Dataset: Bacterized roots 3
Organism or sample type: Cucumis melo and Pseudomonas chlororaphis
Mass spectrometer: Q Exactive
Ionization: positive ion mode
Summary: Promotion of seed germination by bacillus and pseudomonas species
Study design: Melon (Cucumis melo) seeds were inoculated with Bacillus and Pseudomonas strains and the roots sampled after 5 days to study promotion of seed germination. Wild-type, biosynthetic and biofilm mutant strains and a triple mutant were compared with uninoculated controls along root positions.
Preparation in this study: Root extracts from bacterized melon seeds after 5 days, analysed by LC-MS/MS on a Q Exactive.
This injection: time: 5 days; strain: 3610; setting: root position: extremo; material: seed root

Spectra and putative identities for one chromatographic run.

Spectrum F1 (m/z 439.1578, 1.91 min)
107.049	999	C7H7O+
171.063	718	C6H12NaO4+
439.158	369	precursor
185.042	148	C6H10NaO5+
309.094	116	C13H18NaO7+
333.115	76	C12H22NaO9+
129.031	51	C7H6NaO+
377.157	26
203.052	17
153.052	17
Best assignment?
Composition C19H28NaO10+; not identified further. Likely class: Organooxygen compounds.

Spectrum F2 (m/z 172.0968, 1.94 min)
86.097	999	C5H12N+ loss of C3H2O3
112.039	481	C5H6NO2+ loss of C3H8O
104.034	290	C3H6NO3+ loss of C5H8
116.034	259	C4H6NO3+ loss of C4H8
172.097	193	precursor
84.081	99	C5H10N+ loss of C3H4O3
112.076	98	C6H10NO+ loss of C2H4O2
87.008	95	C3H3O3+ loss of C5H11N
126.055	48	C6H8NO2+ loss of C2H6O
98.024	47	C4H4NO2+ loss of C4H10O
Which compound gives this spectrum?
Composition C8H14NO3+; not identified further. Possibly formed in the source.

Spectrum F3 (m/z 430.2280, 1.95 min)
119.107	999	C6H15O2+
85.029	797	C4H5O2+
97.028	787	C5H5O2+
145.050	493	C6H9O4+
115.039	469	C5H7O3+
133.049	469	C5H9O4+
127.039	410	C6H7O3+
241.071	117
259.081	111
163.060	97	C6H11O5+
What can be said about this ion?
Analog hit: 3-Hexenylvicianoside | CCC=CCCOC1OC(COC2OCC(O)C(O)C2O)C(O)C(O)C1O | [M+NH4]+ | delta +18.0106 | +H2O. That gives C17H36NO11+. The scaffold is a hypothesis.

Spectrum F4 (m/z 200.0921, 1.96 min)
86.097	999	C5H12N+
172.097	867	C8H14NO3+ loss of CO
116.034	495	C4H6NO3+ loss of C5H8O
112.039	359	C5H6NO2+ loss of C4H8O2
104.034	332	C3H6NO3+ loss of C6H8O
87.008	89	C3H3O3+
128.951	85
158.962	50
154.087	47	C8H12NO2+ loss of CH2O2
146.962	38
What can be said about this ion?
Composition C9H14NO4+; not identified further. Likely class: Carboxylic acids and derivatives.

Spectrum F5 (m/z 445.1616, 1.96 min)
445.162	999	precursor
383.161	195	C16H28N2NaO5S+ loss of CH2O3
301.119	170
343.130	103	C13H24N2NaO5S+
385.141	42	C15H26N2NaO6S+ loss of C2H4O2
427.151	41	C17H28N2NaO7S+ loss of H2O
253.098	40	C10H18N2NaO2S+
315.098	31	C11H20N2NaO5S+
283.109	17	C11H20N2NaO3S+
365.150	17	C16H26N2NaO4S+ loss of CH4O4
Best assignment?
Ion C17H30N2NaO8S+, likely [M+Na]+ of C17H30N2O8S; structure open. Another ion of the same compound would help confirm this.

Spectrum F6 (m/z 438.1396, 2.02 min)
276.086	999	C14H14NO5+
158.060	207	C10H8NO+
230.081	201	C13H12NO3+
184.076	78	C12H10NO+
186.091	72	C12H12NO+
258.076	51	C14H12NO4+
189.054	35
109.065	33
Identity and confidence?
Composition C20H24NO10+; not identified further.

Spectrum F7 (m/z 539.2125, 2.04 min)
359.149	999	C20H23O6+
151.039	800	C8H7O3+
179.070	728	C10H11O3+
147.044	388	C9H7O2+
137.060	346	C8H9O2+
341.139	159	C20H21O5+
235.097	126	C13H15O4+
175.076	61	C11H11O2+
217.087	53	C13H13O3+
291.100	52
Best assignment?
Ion C26H35O12+, likely [M+H]+ of C26H34O12; structure open. Likely class: Lignan glycosides.

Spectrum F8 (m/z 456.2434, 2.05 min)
109.101	999	C8H13+
127.112	761	C8H15O+
145.122	589	C8H17O2+
145.086	340	C7H13O3+
85.029	255	C4H5O2+
97.028	169	C5H5O2+
131.070	161	C6H11O3+
127.039	130	C6H7O3+
145.049	127	C6H9O4+
191.091	93	C8H15O5+
Which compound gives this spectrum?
Ion C19H38NO11+, likely [M+NH4]+ of C19H34O11; structure open. Likely class: Fatty Acyls.

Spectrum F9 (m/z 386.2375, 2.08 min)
207.159	999	C10H23O4+
131.107	814	C7H15O2+
117.091	193	C6H13O2+
85.029	113	C4H5O2+
189.148	60	C10H21O3+
175.133	43	C9H19O3+
127.039	33
97.028	30
145.049	12
What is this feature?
Ion C16H36NO9+, likely [M+NH4]+ of C16H32O9; structure open.

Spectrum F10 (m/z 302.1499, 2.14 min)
159.092	999	C10H11N2+
285.123	617	C16H17N2O3+ loss of NH3
170.060	273	C11H8NO+
132.081	224	C9H10N+
114.055	183
85.029	178
116.071	178
144.081	161	C10H10N+
130.065	118
145.050	104
Annotation?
C16H19N3O3, [M+H]+: trp-pro or an isomer (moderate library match). NC(Cc1c[nH]c2ccccc12)C(=O)N1CCCC1C(=O)O

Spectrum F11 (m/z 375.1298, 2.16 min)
243.088	999	C12H11N4O2+
375.130	889	precursor
357.120	390	C17H17N4O5+ loss of H2O
97.029	191	C5H5O2+
285.098	184	C14H13N4O3+ loss of C3H6O3
172.087	93	C10H10N3+
85.028	83	C4H5O2+
339.109	66	C17H15N4O4+ loss of 2 H2O
216.077	60	C11H10N3O2+
115.039	57	C5H7O3+
Identity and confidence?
Ion C17H19N4O6+, likely [M+H]+ of C17H18N4O6; structure open.
Structure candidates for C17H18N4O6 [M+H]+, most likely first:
  Cc1cc2nc3c(=O)[nH]c(=O)nc-3n(CC(O)C(O)C(=O)CO)c2cc1C (30%)
  Cc1cc2nc3c(=O)[nH]c(=O)nc-3n(CC3OC(O)C(O)C3O)c2cc1C (12%)
  other (58%)

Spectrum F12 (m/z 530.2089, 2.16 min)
85.029	999	C4H5O2+
105.018	955	C3H5O4+
127.039	928	C6H7O3+
97.029	447	C5H5O2+
109.029	386	C6H5O2+
231.051	319	C9H11O7+
87.008	260	C3H3O3+
145.050	242	C6H9O4+
159.030	79	C6H7O5+
99.044	77	C5H7O2+
Identity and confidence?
Ion C20H36NO15+, likely [M+NH4]+ of C20H32O15; structure open.

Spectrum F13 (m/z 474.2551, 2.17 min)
163.133	999	C8H19O3+
107.070	286	C4H11O3+
89.060	216	C4H9O2+
85.029	147	C4H5O2+
97.028	133	C5H5O2+
115.039	79	C5H7O3+
101.096	78	C6H13O+
145.050	70	C6H9O4+
127.039	70	C6H7O3+
133.050	66	C5H9O4+
Best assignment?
Ion C19H40NO12+, likely [M+NH4]+ of C19H36O12; structure open. Likely class: Organooxygen compounds.

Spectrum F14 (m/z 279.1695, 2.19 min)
86.097	999	C5H12N+
204.044	592
124.087	258
156.012	228
129.127	184	C8H17O+
111.117	163	C8H15+
108.044	124	C6H6NO+
91.054	108	C7H7+
166.087	102	C9H12NO2+
108.081	85	C7H10N+
What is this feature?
Ion C15H23N2O3+, likely [M+H]+ of C15H22N2O3; structure open. Likely class: Carboxylic acids and derivatives.
Structure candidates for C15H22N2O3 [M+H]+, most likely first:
  H-Ile-Phe, CCC(C)C(N)C(=O)NC(Cc1ccccc1)C(=O)O (16%)
  H-Leu-Phe-OH, CC(C)CC(N)C(=O)NC(Cc1ccccc1)C(=O)O (12%)
  other (72%)

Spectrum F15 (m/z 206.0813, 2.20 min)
120.081	999	C8H10N+ loss of C3H2O3
188.071	136	C11H10NO2+ loss of H2O
146.060	122	C9H8NO+ loss of C2H4O2
118.065	117	C8H8N+ loss of C3H4O3
206.081	75	precursor
103.054	46	C8H7+
87.008	15
91.054	11
93.070	10
What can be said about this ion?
Composition C11H12NO3+; not identified further. Possibly formed in the source.

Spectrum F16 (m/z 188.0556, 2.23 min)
188.055	999	precursor
170.045	897	C7H8NO4+ loss of H2O
142.050	321	C6H8NO3+ loss of CH2O2
98.060	320	C5H8NO+ loss of C2H2O4
124.039	108	C6H6NO2+ loss of CH2O2 + H2O
100.039	73	C4H6NO2+ loss of C3H4O3
170.154	62
120.081	42
130.050	30
160.061	24
Identity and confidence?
Composition C7H10NO5+; not identified further.

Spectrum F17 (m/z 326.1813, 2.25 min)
85.029	999	C4H5O2+
145.050	540	C6H9O4+
127.039	399	C6H7O3+
97.028	267	C5H5O2+
83.086	159	C6H11+
101.096	115	C6H13O+
109.029	81	C6H5O2+
91.039	77	C3H7O3+
163.060	63	C6H11O5+
99.044	53	C5H7O2+
Best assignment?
Ion C13H28NO8+, likely [M+NH4]+ of C13H24O8; structure open. Likely class: Fatty Acyls.

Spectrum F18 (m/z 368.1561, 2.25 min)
127.039	999	C6H7O3+
85.029	993	C4H5O2+
97.029	798	C5H5O2+
105.018	657	C3H5O4+
145.049	535	C6H9O4+
136.076	375
109.029	363	C6H5O2+
159.029	294	C6H7O5+
87.008	251	C3H3O3+
231.050	234
What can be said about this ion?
Composition C14H26NO10+; not identified further.

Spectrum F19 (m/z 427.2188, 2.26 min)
85.029	999	C4H5O2+
145.049	575	C6H9O4+
97.029	574	C5H5O2+
127.039	410	C6H7O3+
97.101	360	C7H13+
133.050	293	C5H9O4+
115.039	276	C5H7O3+
211.133	126	C12H19O3+
147.044	92	C9H7O2+
109.028	84	C6H5O2+
Which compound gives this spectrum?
Ion C18H35O11+, likely [M+H]+ of C18H34O11; structure open.

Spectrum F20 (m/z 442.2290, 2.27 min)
131.107	999	C7H15O2+
85.029	525	C4H5O2+
97.028	518	C5H5O2+
115.039	366	C5H7O3+
145.050	338	C6H9O4+
133.050	330	C5H9O4+
127.039	301	C6H7O3+
95.086	299	C7H11+
245.139	200	C12H21O5+
227.128	103	C12H19O4+
What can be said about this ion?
Ion C18H36NO11+, likely [M+NH4]+ of C18H32O11; structure open. Likely class: Fatty Acyls.

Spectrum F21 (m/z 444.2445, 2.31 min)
85.029	999	C4H5O2+
145.050	760	C6H9O4+
97.028	510	C5H5O2+
133.050	460	C5H9O4+
97.101	442	C7H13+
127.039	418	C6H7O3+
115.039	304	C5H7O3+
115.112	222	C7H15O+
211.133	214	C12H19O3+
163.060	123	C6H11O5+
Identity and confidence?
Ion C18H38NO11+, likely [M+NH4]+ of C18H34O11; structure open. Likely class: Fatty Acyls.

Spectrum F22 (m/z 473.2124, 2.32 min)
204.102	999	C12H14NO2+
162.092	773	C10H12NO+
144.081	681	C10H10N+
186.091	432	C12H12NO+
306.133	312	C16H20NO5+
276.123	268	C15H18NO4+
288.123	206
85.028	177	C4H5O2+
258.114	166
115.039	95	C5H7O3+
Best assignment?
Ion C21H33N2O10+, likely [M+NH4]+ of C21H29NO10; structure open.

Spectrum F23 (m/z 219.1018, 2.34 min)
219.102	999	precursor
189.091	859	C12H13O2+ loss of CH2O
174.068	435	C11H10O2+•
201.091	384	C13H13O2+ loss of H2O
159.080	346	C11H11O+ loss of C2H4O2
172.953	275
131.085	198	C10H11+ loss of C3H4O3
157.065	186	C11H9O+ loss of C2H6O2
141.070	178	C11H9+ loss of C2H6O3
186.068	81
What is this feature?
Composition C13H15O3+; not identified further.

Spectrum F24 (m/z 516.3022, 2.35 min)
127.039	999	C6H7O3+
177.149	866	C9H21O3+
105.018	785	C3H5O4+
85.028	624	C4H5O2+
97.029	372	C5H5O2+
231.050	322	C9H11O7+
109.028	310	C6H5O2+
87.008	256	C3H3O3+
101.096	246	C6H13O+
145.050	215	C6H9O4+
What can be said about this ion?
Ion C22H46NO12+, likely [M+NH4]+ of C22H42O12; structure open. Likely class: Fatty Acyls.

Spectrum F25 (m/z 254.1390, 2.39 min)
236.128	999	C13H18NO3+ loss of H2O
190.123	856	C12H16NO+ loss of CH2O2 + H2O
254.139	543	precursor
184.061	349	C8H10NO4+ loss of C5H10
208.133	298	C12H18NO2+ loss of CH2O2
162.128	219	C11H16N+ loss of C2H4O4
148.076	93	C9H10NO+
138.055	85	C7H8NO2+
94.065	66	C6H8N+
172.112	50	C12H14N+ loss of CH6O4
Best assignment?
Ion C13H20NO4+, likely [M+H]+ of C13H19NO4; structure open.

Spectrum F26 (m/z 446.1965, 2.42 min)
179.049	999
139.112	848	C9H15O+
162.022	797	C5H8NO3S+
76.022	681	C2H6NS+
308.091	304	C10H18N3O6S+
233.059	290
117.070	255
130.050	170	C5H8NO3+
144.011	165	C5H6NO2S+
116.017	133	C4H6NOS+
Annotation?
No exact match. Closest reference: a known compound, CC(C)=CCCC(C)=CCNC(CCC(=O)NC(CS)C(=O)NCC(=O)O)C(=O)O ([M+H]+ 444.2163), shifted by +1.9793 (+O -CH2). Likely C19H31N3O7S, observed as [M+H]+. The formula is firmer than the structure.

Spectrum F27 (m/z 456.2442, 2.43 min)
109.101	999	C8H13+
127.112	763	C8H15O+
145.122	676	C8H17O2+
97.028	157	C5H5O2+
85.029	124	C4H5O2+
99.081	116	C6H11O+
145.050	102	C6H9O4+
133.050	89	C5H9O4+
115.039	60	C5H7O3+
127.039	50	C6H7O3+
Which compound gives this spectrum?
Ion C19H38NO11+, likely [M+NH4]+ of C19H34O11; structure open. Likely class: Fatty Acyls.

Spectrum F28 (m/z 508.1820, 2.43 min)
268.082	999	C12H14NO6+
124.039	417	C6H6NO2+
107.049	271	C7H7O+
374.124	193	C19H20NO7+
106.029	65	C6H4NO+
250.071	43	C12H12NO5+
109.029	16
127.039	12
Annotation?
Best ion formula, uncertain: C24H30NO11+. Likely class: Organooxygen compounds.

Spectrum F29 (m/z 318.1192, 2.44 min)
198.076	999	C9H12NO4+
258.097	308	C11H16NO6+ loss of C2H4O2
318.118	269	precursor
86.097	130	C5H12N+
188.070	123	C11H10NO2+
152.071	119	C8H10NO2+
272.113	104	C12H18NO6+ loss of CH2O2
212.092	94	C10H14NO4+
205.097	85
159.092	46
What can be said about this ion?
Best ion formula, uncertain: C13H20NO8+.

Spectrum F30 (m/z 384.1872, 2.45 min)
105.018	999	C3H5O4+
85.029	944	C4H5O2+
127.039	877	C6H7O3+
97.028	456	C5H5O2+
87.008	323	C3H3O3+
109.029	303	C6H5O2+
145.049	300	C6H9O4+
231.050	296
159.029	148	C6H7O5+
348.182	144
Best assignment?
Ion C15H30NO10+, likely [M+NH4]+ of C15H26O10; structure open. Likely class: Organooxygen compounds.
Structure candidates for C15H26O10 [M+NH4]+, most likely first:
  CCCCOCCOC1OC(COC(=O)CC(=O)O)C(O)C(O)C1O (in silico) (19%)
  other (81%)

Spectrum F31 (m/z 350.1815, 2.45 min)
153.091	999	C9H13O2+
125.096	249	C8H13O+
171.101	168	C9H15O3+
157.134	53
107.086	34
86.097	19
111.081	15
93.070	13
185.130	12
Best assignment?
Ion C15H28NO8+, likely [M+NH4]+ of C15H24O8; structure open.

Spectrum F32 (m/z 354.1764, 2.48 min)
85.029	999	C4H5O2+
105.018	926	C3H5O4+
127.039	858	C6H7O3+
145.050	341	C6H9O4+
87.008	339	C3H3O3+
97.029	324	C5H5O2+
109.028	309	C6H5O2+
231.050	265
159.029	136	C6H7O5+
99.044	109	C5H7O2+
Best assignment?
Ion C14H28NO9+, likely [M+NH4]+ of C14H24O9; structure open. Likely class: Fatty Acyls.
Structure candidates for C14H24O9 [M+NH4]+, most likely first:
  CC(C)CCOC1OC(COC(=O)CC(=O)O)C(O)C(O)C1O (in silico) (7%)
  CCCCCOC1OC(COC(=O)CC(=O)O)C(O)C(O)C1O (in silico) (5%)
  other (88%)

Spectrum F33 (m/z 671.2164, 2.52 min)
245.063	999	C8H14NaO7+
361.111	976	C13H22NaO10+
107.049	476	C7H7O+
671.218	341	precursor
185.043	29
127.039	29
157.047	27
240.227	26
142.049	25
89.994	23
Which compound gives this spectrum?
Ion C28H40NaO17+, likely [M+Na]+ of C28H40O17; structure open.

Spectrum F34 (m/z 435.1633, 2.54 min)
273.110	999	C14H18NaO4+
435.162	526	precursor
183.065	102	C9H11O4+
255.100	79	C14H16NaO3+
239.128	23
207.138	22
What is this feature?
Composition C20H28NaO9+; not identified further.
Structure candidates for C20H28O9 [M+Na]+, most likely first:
  Cc1cc2c(c(CO)c1CCOC1OC(CO)C(O)C(O)C1O)C(=O)C(C)C2O (20%)
  Pteroside T, Cc1c(CCOC2OC(CO)C(O)C(O)C2O)c(CO)cc2c1C(=O)C(C)C2O (4%)
  other (76%)

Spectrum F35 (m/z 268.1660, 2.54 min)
200.128	999	C10H18NO3+ loss of C3H4N2
154.123	646	C9H16NO+
156.138	194	C9H18NO+
268.166	180	precursor
95.086	163	C7H11+
88.039	59	C3H6NO2+
222.160	47	C12H20N3O+ loss of CH2O2
182.118	15
172.133	15
190.880	12
What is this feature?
Ion C13H22N3O3+, likely [M+H]+ of C13H21N3O3; structure open. Likely class: Carboxylic acids and derivatives.

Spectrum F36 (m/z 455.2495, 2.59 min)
143.143	999	C9H19O+
83.086	415	C6H11+
85.029	171	C4H5O2+
125.132	150	C9H17+
97.029	144	C5H5O2+
145.050	78	C6H9O4+
127.039	70	C6H7O3+
115.039	63	C5H7O3+
133.050	53	C5H9O4+
161.154	51	C9H21O2+
Which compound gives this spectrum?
Composition C20H39O11+; not identified further. Likely class: Fatty Acyls.

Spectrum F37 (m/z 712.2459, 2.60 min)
268.081	999	C12H14NO6+
124.039	333
374.124	300	C19H20NO7+
107.049	222	C7H7O+
250.071	54	C12H12NO5+
106.028	27
109.029	16
What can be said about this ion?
Level 4: C32H42NO17+.

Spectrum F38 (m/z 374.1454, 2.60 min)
85.029	999	C4H5O2+
127.039	880	C6H7O3+
145.050	471	C6H9O4+
97.029	444	C5H5O2+
105.018	345	C3H5O4+
159.029	317	C6H7O5+
109.028	263	C6H5O2+
231.050	239	C9H11O7+
81.034	196	C5H5O+
87.008	162	C3H3O3+
What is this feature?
Ion C16H24NO9+, likely [M+NH4]+ of C16H20O9; structure open.
